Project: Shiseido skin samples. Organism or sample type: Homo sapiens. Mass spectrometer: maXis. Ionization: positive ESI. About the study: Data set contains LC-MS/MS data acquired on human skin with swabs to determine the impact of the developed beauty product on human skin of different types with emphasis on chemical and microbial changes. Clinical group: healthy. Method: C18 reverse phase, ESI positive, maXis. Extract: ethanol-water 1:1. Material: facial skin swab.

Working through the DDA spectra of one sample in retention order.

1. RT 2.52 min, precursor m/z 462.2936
strong (>30%): 445.2654 [C19H41O11+ (loss of NH3)]
medium (5-30%): 133.0862 [C6H13O3+] 177.1132 [C8H17O4+] 446.2682 462.2925 [precursor]
Annotation?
Likely formula C19H40O11 ([M+NH4]+, ion C19H44NO11+). Likely class: Glycerolipids.
Ranked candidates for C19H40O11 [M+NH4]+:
OCCOCCOCCOCCOCCOCC(O)COCCOCCOCCO (in silico) 6%
OCCOCCOCCOCCOCC(O)COCCOCCOCCOCCO (in silico) 4%
something else 90%

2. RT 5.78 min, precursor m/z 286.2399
strong (>30%): 104.0708 [C4H10NO2+ (loss of C12H22O)] 286.2382 [precursor]
medium (5-30%): 268.2256 [C16H30NO2+ (loss of H2O)]
weak (<5%): 105.0744 183.1762 [C12H23O+ (loss of C4H9NO2)] 269.2352
What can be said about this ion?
Likely formula C16H31NO3 ([M+H]+, ion C16H32NO3+).
Ranked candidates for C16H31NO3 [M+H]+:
3-[dodecanoyl(methyl)amino]propanoic acid, CCCCCCCCCCCC(=O)N(C)CCC(=O)O 45%
something else 55%

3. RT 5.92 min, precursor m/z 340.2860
strong (>30%): 294.2801 [C19H36NO+ (loss of CH2O2)] 340.2855 [precursor]
medium (5-30%): 112.1129 [C7H14N+] 183.1752 [C12H23O+ (loss of C8H15NO2)] 200.2031 [C12H26NO+ (loss of C8H12O2)] 295.2842
weak (<5%): 95.0868 [C7H11+] 184.1942 296.2963 [C19H38NO+ (loss of CO2)] 322.2827
What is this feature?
Likely formula C20H37NO3 ([M+H]+, ion C20H38NO3+).
Ranked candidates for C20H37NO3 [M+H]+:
CCCCCCCCCCCC(=O)NCC1CCC(C(=O)O)CC1 (in silico) 11%
something else 89%

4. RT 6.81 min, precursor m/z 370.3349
strong (>30%): 106.0866 [C4H12NO2+] 370.3324 [precursor]
medium (5-30%): 88.0774 [C4H10NO+] 309.2792 [C20H37O2+ (loss of C2H7NO)] 352.3165
weak (<5%): 344.2528
Which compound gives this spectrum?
Tentative: FA 18:1 amide of diethanolamine (C22H43NO3, [M+H]+). Class: N-acyl amide.
